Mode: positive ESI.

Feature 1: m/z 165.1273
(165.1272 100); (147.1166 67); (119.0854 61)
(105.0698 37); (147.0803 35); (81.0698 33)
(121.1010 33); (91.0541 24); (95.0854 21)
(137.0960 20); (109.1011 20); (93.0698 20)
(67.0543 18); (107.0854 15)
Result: Composition C11H17O+; not identified further. Class: Organooxygen compounds. (p = 1.00). RT 278 s.
Peak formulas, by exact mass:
165.1272: C11H17O+ (precursor)
147.1166: C11H15+ loss of H2O
137.0960: C9H13O+ loss of C2H4
119.0854: C9H11+ loss of C2H6O
109.1011: C8H13+ loss of C3H4O
107.0854: C8H11+ loss of C3H6O
105.0698: C8H9+ loss of C3H8O
95.0854: C7H11+ loss of C4H6O
93.0698: C7H9+ loss of C4H8O
91.0541: C7H7+ loss of C4H10O
81.0698: C6H9+ loss of C5H8O
67.0543: C5H7+ loss of C6H10O

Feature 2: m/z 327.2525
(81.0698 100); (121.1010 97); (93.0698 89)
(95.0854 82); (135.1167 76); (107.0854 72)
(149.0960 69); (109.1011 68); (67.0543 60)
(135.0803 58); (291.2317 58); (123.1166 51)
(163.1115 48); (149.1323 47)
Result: C19H35O4+; most likely C19H34O4 as [M+H]+. No structure assigned. (p = 0.92). RT 281 s.
Peak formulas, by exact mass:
291.2317: C19H31O2+ loss of 2 H2O
163.1115: C11H15O+
149.1323: C11H17+
149.0960: C10H13O+
135.1167: C10H15+
135.0803: C9H11O+
123.1166: C9H15+
109.1011: C8H13+
107.0854: C8H11+
95.0854: C7H11+
93.0698: C7H9+
81.0698: C6H9+
67.0543: C5H7+

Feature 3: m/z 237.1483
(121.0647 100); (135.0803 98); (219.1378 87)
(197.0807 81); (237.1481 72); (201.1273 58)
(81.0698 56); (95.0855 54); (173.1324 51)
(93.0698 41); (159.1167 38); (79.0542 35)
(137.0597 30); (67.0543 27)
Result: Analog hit: 8-[3-oxo-2-[(E)-pent-2-enyl]cyclopenten-1-yl]octanoic acid | CCC=CCC1=C(CCCCCCCC(=O)O)CCC1=O | [M+H]+ | delta -56.0626 | -C4H8. Likely C14H20O3, observed as [M+H]+. The link is tentative. RT 285 s.
Peak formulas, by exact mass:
237.1481: C14H21O3+ (precursor)
219.1378: C14H19O2+ loss of H2O
201.1273: C14H17O+ loss of 2 H2O
173.1324: C13H17+ loss of CH2O2 + H2O
159.1167: C12H15+ loss of C2H6O3
135.0803: C9H11O+
121.0647: C8H9O+
95.0855: C7H11+
93.0698: C7H9+
81.0698: C6H9+
79.0542: C6H7+

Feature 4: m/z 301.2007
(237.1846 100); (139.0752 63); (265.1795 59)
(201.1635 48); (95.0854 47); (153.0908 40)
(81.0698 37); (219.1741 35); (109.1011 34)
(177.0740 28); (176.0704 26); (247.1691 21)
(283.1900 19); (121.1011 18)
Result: C16H29O5+; most likely C16H28O5 as [M+H]+. No structure assigned. (p = 0.96). RT 287 s.
Peak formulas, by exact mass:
283.1900: C16H27O4+ loss of H2O
265.1795: C16H25O3+ loss of 2 H2O
247.1691: C16H23O2+ loss of 3 H2O
237.1846: C15H25O2+ loss of CH2O2 + H2O
219.1741: C15H23O+ loss of CH6O4
201.1635: C15H21+
153.0908: C9H13O2+
139.0752: C8H11O2+
109.1011: C8H13+
95.0854: C7H11+
81.0698: C6H9+
Possible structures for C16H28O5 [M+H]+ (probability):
O=C(O)CCCCCCCC(=O)CCCCCCC(=O)O (in silico) (11%)
other (89%)

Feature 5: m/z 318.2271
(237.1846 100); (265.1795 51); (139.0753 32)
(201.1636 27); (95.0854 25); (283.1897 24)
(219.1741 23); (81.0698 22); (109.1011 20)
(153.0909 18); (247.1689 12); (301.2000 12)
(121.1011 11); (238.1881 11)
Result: C16H32NO5+; most likely C16H28O5 as [M+NH4]+. No structure assigned. (p = 0.98). RT 287 s.
Peak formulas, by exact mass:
301.2000: C16H29O5+ loss of NH3
283.1897: C16H27O4+ loss of H2O + NH3
265.1795: C16H25O3+ loss of 2 H2O + NH3
247.1689: C16H23O2+ loss of H9NO3
237.1846: C15H25O2+ loss of CH7NO3
219.1741: C15H23O+ loss of CH9NO4
201.1636: C15H21+
153.0909: C9H13O2+
139.0753: C8H11O2+
109.1011: C8H13+
95.0854: C7H11+
81.0698: C6H9+

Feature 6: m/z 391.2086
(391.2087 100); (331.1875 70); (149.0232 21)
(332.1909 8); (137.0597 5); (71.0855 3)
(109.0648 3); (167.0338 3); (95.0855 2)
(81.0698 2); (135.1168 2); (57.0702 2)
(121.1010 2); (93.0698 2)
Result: C20H32NaO6+; most likely C20H32O6 as [M+Na]+. No structure assigned. (p = 0.97). RT 289 s.
Peak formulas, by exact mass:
391.2087: C20H32NaO6+ (precursor)
331.1875: C18H28NaO4+ loss of C2H4O2
149.0232: C8H5O3+
137.0597: C8H9O2+
109.0648: C7H9O+
71.0855: C5H11+

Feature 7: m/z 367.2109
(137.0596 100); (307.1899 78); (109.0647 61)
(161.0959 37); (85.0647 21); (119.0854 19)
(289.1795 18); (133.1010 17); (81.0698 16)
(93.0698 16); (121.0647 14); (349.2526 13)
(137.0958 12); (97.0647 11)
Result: Composition C20H31O6+; not identified further. (p = 1.00). RT 296 s.
Peak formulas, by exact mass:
307.1899: C18H27O4+ loss of C2H4O2
289.1795: C18H25O3+ loss of C2H6O3
161.0959: C11H13O+
137.0958: C9H13O+
137.0596: C8H9O2+
133.1010: C10H13+
121.0647: C8H9O+
119.0854: C9H11+
109.0647: C7H9O+
97.0647: C6H9O+
93.0698: C7H9+
85.0647: C5H9O+
81.0698: C6H9+

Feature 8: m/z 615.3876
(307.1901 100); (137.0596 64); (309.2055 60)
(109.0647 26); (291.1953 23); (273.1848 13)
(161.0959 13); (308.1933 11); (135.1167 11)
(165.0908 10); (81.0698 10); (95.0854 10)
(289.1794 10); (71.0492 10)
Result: Composition C36H55O8+; not identified further. (p = 0.94). RT 300 s.
Peak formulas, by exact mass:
309.2055: C18H29O4+
307.1901: C18H27O4+
291.1953: C18H27O3+
289.1794: C18H25O3+
273.1848: C18H25O2+
165.0908: C10H13O2+
161.0959: C11H13O+
137.0596: C8H9O2+
135.1167: C10H15+
109.0647: C7H9O+
95.0854: C7H11+
81.0698: C6H9+
71.0492: C4H7O+

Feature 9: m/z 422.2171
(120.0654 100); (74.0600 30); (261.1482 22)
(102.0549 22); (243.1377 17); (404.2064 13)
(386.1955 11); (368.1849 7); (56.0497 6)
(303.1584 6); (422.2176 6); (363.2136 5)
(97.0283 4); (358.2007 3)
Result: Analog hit: 3-hydroxynonanoyl threonine | CCCCCCC(O)CC(=O)NC(C(=O)O)C(C)O | [M+H]+ | delta +146.0368 | +C9H6O2. Ion C22H32NO7+, neutral C22H31NO7. The link is tentative. RT 301 s.
Peak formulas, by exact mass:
422.2176: C22H32NO7+ (precursor)
404.2064: C22H30NO6+ loss of H2O
386.1955: C22H28NO5+ loss of 2 H2O
358.2007: C21H28NO4+ loss of CH2O2 + H2O
243.1377: C16H19O2+
120.0654: C4H10NO3+
102.0549: C4H8NO2+
74.0600: C3H8NO+
56.0497: C3H6N+

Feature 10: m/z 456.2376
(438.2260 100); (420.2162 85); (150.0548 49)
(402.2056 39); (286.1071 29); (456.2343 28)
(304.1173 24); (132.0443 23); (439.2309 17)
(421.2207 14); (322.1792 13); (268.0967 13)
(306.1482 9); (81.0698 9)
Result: Best ion formula, uncertain: C26H34NO6+. (p = 0.84). RT 301 s.
Peak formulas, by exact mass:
456.2343: C26H34NO6+ (precursor)
438.2260: C26H32NO5+ loss of H2O
420.2162: C26H30NO4+ loss of 2 H2O
402.2056: C26H28NO3+ loss of 3 H2O
322.1792: C21H24NO2+
306.1482: C20H20NO2+
304.1173: C16H18NO5+
286.1071: C16H16NO4+
268.0967: C16H14NO3+
150.0548: C8H8NO2+
132.0443: C8H6NO+
81.0698: C6H9+

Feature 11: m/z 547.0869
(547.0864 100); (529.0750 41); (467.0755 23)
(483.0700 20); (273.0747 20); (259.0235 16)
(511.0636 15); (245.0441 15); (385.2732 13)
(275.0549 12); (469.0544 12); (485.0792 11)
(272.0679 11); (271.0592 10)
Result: Best ion formula, uncertain: C28H19O12+. (p = 0.81). RT 303 s.
Peak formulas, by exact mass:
547.0864: C28H19O12+ (precursor)
529.0750: C28H17O11+ loss of H2O
483.0700: C27H15O9+ loss of CH2O2 + H2O
467.0755: C27H15O8+ loss of CH4O4
275.0549: C14H11O6+
272.0679: C15H12O5+•
271.0592: C15H11O5+
259.0235: C13H7O6+
245.0441: C13H9O5+

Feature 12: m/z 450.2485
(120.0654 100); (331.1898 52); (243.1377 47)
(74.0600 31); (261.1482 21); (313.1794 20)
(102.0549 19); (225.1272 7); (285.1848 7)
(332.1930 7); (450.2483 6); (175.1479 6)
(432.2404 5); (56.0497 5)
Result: C24H36NO7+; most likely C24H35NO7 as [M+H]+. No structure assigned. (p = 0.92). RT 306 s.
Peak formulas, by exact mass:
450.2483: C24H36NO7+ (precursor)
331.1898: C20H27O4+
313.1794: C20H25O3+
285.1848: C19H25O2+
261.1482: C16H21O3+
243.1377: C16H19O2+
225.1272: C16H17O+
175.1479: C13H19+
120.0654: C4H10NO3+
102.0549: C4H8NO2+
74.0600: C3H8NO+
56.0497: C3H6N+

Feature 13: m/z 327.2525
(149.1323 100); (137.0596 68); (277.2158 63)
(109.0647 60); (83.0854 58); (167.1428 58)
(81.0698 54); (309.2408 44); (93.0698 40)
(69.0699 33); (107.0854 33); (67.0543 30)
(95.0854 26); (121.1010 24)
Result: C19H35O4+; most likely C19H34O4 as [M+H]+. No structure assigned. (p = 0.71). RT 307 s.
Peak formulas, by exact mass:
277.2158: C18H29O2+ loss of CH6O2
167.1428: C11H19O+
149.1323: C11H17+
137.0596: C8H9O2+
109.0647: C7H9O+
107.0854: C8H11+
95.0854: C7H11+
93.0698: C7H9+
83.0854: C6H11+
81.0698: C6H9+
69.0699: C5H9+
67.0543: C5H7+

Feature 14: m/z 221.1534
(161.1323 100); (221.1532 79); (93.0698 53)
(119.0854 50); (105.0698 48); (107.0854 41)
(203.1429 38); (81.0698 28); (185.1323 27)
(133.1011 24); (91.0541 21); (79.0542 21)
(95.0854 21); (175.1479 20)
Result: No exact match. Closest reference: Walleminone, C=C1CC(O)C(O)C(C)C(=O)CC2C1CC2(C)C ([M+H-H2O]+ 235.1693), shifted by -14.0157 (-CH2). Ion formula C14H21O2+. The scaffold is a hypothesis. RT 310 s.
Peak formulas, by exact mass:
221.1532: C14H21O2+ (precursor)
203.1429: C14H19O+ loss of H2O
185.1323: C14H17+ loss of 2 H2O
175.1479: C13H19+ loss of CH2O2
161.1323: C12H17+ loss of C2H4O2
133.1011: C10H13+ loss of C4H8O2
119.0854: C9H11+
107.0854: C8H11+
105.0698: C8H9+
95.0854: C7H11+
93.0698: C7H9+
91.0541: C7H7+
81.0698: C6H9+
79.0542: C6H7+

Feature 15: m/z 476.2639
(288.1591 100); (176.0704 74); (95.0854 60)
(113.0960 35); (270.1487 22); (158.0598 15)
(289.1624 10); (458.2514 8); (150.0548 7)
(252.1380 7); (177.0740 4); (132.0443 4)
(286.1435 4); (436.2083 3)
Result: C26H38NO7+; most likely C26H37NO7 as [M+H]+. No structure assigned. (p = 0.82). RT 313 s.
Peak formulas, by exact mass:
288.1591: C17H22NO3+
270.1487: C17H20NO2+
252.1380: C17H18NO+
176.0704: C10H10NO2+
158.0598: C10H8NO+
150.0548: C8H8NO2+
132.0443: C8H6NO+
113.0960: C7H13O+
95.0854: C7H11+

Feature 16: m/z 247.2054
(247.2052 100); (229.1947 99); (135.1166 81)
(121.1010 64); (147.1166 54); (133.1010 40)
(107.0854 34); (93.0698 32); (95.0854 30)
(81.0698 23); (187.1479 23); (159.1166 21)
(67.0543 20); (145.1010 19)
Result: Composition C17H27O+; not identified further. (p = 1.00). RT 321 s.
Peak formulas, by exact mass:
247.2052: C17H27O+ (precursor)
229.1947: C17H25+ loss of H2O
187.1479: C14H19+ loss of C3H8O
159.1166: C12H15+ loss of C5H12O
147.1166: C11H15+
145.1010: C11H13+
135.1166: C10H15+
133.1010: C10H13+
107.0854: C8H11+
95.0854: C7H11+
93.0698: C7H9+
81.0698: C6H9+
67.0543: C5H7+

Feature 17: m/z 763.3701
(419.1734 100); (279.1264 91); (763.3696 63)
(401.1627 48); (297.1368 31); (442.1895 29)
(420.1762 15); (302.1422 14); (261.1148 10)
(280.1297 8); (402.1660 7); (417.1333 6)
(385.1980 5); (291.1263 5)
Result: No confident match or formula. RT 323 s.

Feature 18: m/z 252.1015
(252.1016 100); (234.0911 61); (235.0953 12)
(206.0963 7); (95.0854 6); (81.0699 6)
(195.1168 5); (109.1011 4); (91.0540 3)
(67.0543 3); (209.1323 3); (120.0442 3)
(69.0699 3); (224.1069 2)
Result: C16H14NO2+; most likely C16H13NO2 as [M+H]+. No structure assigned. (p = 0.80). RT 323 s.
Peak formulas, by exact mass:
252.1016: C16H14NO2+ (precursor)
234.0911: C16H12NO+ loss of H2O
206.0963: C15H12N+ loss of CH2O2
120.0442: C7H6NO+
91.0540: C7H7+
81.0699: C6H9+
67.0543: C5H7+

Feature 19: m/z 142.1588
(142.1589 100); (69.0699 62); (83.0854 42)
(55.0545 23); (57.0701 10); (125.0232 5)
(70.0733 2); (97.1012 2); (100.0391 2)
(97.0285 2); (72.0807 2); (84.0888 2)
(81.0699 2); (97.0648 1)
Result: Composition C9H20N+; not identified further. (p = 1.00). RT 325 s.
Peak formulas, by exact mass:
142.1589: C9H20N+ (precursor)
83.0854: C6H11+ loss of C3H9N
69.0699: C5H9+ loss of C4H11N
57.0701: C4H9+ loss of C5H11N
55.0545: C4H7+ loss of C5H13N

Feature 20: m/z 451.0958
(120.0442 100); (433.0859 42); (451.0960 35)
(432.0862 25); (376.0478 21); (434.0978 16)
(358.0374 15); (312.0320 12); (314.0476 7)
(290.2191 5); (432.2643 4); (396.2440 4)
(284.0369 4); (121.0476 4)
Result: C23H19N2O6S+; most likely C23H18N2O6S as [M+H]+. No structure assigned. (p = 0.92). RT 326 s.
Peak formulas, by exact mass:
451.0960: C23H19N2O6S+ (precursor)
433.0859: C23H17N2O5S+ loss of H2O
358.0374: C17H12NO6S+ loss of C6H7N
314.0476: C16H12NO4S+
312.0320: C16H10NO4S+
284.0369: C15H10NO3S+
120.0442: C7H6NO+

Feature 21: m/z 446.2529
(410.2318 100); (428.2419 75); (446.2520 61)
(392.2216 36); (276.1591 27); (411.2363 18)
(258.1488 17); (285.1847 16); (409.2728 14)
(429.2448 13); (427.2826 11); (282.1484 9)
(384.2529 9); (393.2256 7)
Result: Composition C25H36NO6+; not identified further. (p = 0.97). RT 328 s.
Peak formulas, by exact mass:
446.2520: C25H36NO6+ (precursor)
428.2419: C25H34NO5+ loss of H2O
410.2318: C25H32NO4+ loss of 2 H2O
392.2216: C25H30NO3+ loss of 3 H2O
384.2529: C24H34NO3+ loss of CH2O3
285.1847: C19H25O2+
282.1484: C18H20NO2+
276.1591: C16H22NO3+
258.1488: C16H20NO2+

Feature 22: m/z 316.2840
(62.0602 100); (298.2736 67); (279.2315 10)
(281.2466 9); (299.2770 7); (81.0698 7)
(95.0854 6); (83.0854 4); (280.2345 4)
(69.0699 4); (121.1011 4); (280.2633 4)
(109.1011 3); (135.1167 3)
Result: Composition C18H38NO3+; not identified further. (p = 1.00). RT 332 s.
Peak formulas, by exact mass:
298.2736: C18H36NO2+ loss of H2O
281.2466: C18H33O2+ loss of H2O + NH3
95.0854: C7H11+
83.0854: C6H11+
81.0698: C6H9+
69.0699: C5H9+
62.0602: C2H8NO+

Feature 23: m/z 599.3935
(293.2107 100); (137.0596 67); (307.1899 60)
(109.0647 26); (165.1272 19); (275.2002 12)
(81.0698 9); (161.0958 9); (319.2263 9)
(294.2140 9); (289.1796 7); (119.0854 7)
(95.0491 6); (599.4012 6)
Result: Composition C36H55O7+; not identified further. (p = 0.96). RT 333 s.
Peak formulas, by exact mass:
319.2263: C20H31O3+
307.1899: C18H27O4+
293.2107: C18H29O3+
289.1796: C18H25O3+
275.2002: C18H27O2+
165.1272: C11H17O+
161.0958: C11H13O+
137.0596: C8H9O2+
119.0854: C9H11+
109.0647: C7H9O+
95.0491: C6H7O+
81.0698: C6H9+

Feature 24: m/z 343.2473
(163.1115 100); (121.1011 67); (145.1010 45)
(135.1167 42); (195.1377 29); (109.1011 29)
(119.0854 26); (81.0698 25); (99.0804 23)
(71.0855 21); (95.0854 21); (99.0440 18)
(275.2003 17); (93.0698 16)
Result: C19H35O5+; most likely C19H34O5 as [M+H]+. No structure assigned. (p = 0.95). RT 333 s.
Peak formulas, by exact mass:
275.2003: C18H27O2+ loss of CH8O3
195.1377: C12H19O2+
163.1115: C11H15O+
145.1010: C11H13+
135.1167: C10H15+
119.0854: C9H11+
109.1011: C8H13+
99.0804: C6H11O+
99.0440: C5H7O2+
95.0854: C7H11+
93.0698: C7H9+
81.0698: C6H9+
71.0855: C5H11+

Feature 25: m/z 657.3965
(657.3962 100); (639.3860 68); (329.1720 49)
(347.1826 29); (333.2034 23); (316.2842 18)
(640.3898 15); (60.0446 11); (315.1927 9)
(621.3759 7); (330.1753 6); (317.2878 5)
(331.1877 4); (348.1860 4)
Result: C36H58NaO9+; most likely C36H58O9 as [M+Na]+. No structure assigned. (p = 0.97). RT 337 s.
Peak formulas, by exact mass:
657.3962: C36H58NaO9+ (precursor)
639.3860: C36H56NaO8+ loss of H2O
347.1826: C18H28NaO5+
333.2034: C18H30NaO4+
331.1877: C18H28NaO4+
329.1720: C18H26NaO4+
315.1927: C18H28NaO3+

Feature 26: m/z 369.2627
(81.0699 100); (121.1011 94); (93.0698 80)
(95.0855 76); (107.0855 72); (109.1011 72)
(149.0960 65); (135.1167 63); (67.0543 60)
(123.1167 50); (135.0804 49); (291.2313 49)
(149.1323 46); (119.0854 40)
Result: C21H37O5+; most likely C21H36O5 as [M+H]+. No structure assigned. (p = 0.85). RT 337 s.
Peak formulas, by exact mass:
291.2313: C19H31O2+ loss of C2H6O3
149.1323: C11H17+
149.0960: C10H13O+
135.1167: C10H15+
135.0804: C9H11O+
123.1167: C9H15+
119.0854: C9H11+
109.1011: C8H13+
107.0855: C8H11+
95.0855: C7H11+
93.0698: C7H9+
81.0699: C6H9+
67.0543: C5H7+

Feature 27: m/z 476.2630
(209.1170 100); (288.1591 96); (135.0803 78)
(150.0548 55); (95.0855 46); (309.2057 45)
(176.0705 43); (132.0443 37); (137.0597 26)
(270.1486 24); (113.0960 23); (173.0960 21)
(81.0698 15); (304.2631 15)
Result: Composition C26H38NO7+; not identified further. (p = 0.94). RT 338 s.
Peak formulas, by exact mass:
309.2057: C18H29O4+
304.2631: C20H34NO+
288.1591: C17H22NO3+
270.1486: C17H20NO2+
209.1170: C12H17O3+
176.0705: C10H10NO2+
173.0960: C12H13O+
150.0548: C8H8NO2+
137.0597: C8H9O2+
135.0803: C9H11O+
132.0443: C8H6NO+
113.0960: C7H13O+
95.0855: C7H11+
81.0698: C6H9+

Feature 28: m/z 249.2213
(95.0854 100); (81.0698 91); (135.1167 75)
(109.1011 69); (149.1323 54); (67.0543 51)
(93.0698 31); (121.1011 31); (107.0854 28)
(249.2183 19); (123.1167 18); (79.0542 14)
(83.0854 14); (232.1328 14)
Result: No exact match. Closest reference: FA 16:1 ([M+H-H2O]+ 237.2213), shifted by +12.0000 (+C). That gives C17H29O+. Treat the relationship as a lead only. RT 340 s.
Peak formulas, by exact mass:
249.2183: C17H29O+ (precursor)
149.1323: C11H17+
135.1167: C10H15+
123.1167: C9H15+
109.1011: C8H13+
107.0854: C8H11+
95.0854: C7H11+
93.0698: C7H9+
83.0854: C6H11+
81.0698: C6H9+
79.0542: C6H7+
67.0543: C5H7+

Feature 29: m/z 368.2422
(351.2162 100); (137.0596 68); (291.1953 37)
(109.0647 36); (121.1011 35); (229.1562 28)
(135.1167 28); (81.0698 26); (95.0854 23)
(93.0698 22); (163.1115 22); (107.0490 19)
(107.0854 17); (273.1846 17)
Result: Composition C20H34NO5+; not identified further. (p = 0.99). RT 344 s.
Peak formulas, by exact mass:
351.2162: C20H31O5+ loss of NH3
291.1953: C18H27O3+ loss of C2H7NO2
273.1846: C18H25O2+ loss of C2H9NO3
163.1115: C11H15O+
137.0596: C8H9O2+
135.1167: C10H15+
109.0647: C7H9O+
107.0854: C8H11+
107.0490: C7H7O+
95.0854: C7H11+
93.0698: C7H9+
81.0698: C6H9+

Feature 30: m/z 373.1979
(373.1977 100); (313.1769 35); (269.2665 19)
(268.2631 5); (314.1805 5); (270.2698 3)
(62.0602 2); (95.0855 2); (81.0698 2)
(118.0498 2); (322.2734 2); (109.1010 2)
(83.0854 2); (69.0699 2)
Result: C20H30NaO5+; most likely C20H30O5 as [M+Na]+. No structure assigned. (p = 0.94). RT 345 s.
Peak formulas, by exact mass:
373.1977: C20H30NaO5+ (precursor)
313.1769: C18H26NaO3+ loss of C2H4O2
109.1010: C8H13+
95.0855: C7H11+
83.0854: C6H11+
81.0698: C6H9+
69.0699: C5H9+
Possible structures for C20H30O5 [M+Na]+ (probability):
CCC=CCC1C(=O)C=CC1(CCCCCCCC(=O)O)OC(C)=O (8%)
CCC=CCC1=C(CCCCC(CCC(=O)O)OC(C)=O)CCC1=O (5%)
other (87%)

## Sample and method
Source: Alternaria
MS platform: Q Exactive
Study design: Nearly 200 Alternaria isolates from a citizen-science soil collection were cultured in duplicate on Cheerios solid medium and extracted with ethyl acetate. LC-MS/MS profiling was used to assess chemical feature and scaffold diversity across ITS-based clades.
Extract: ethyl acetate
Time: 3 weeks
Method: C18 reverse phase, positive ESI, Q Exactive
Material: fungal culture extract
Data set: Chemical and Genetic Fungal Diversity
Keywords: LCMS, ALTERNARIA
Repository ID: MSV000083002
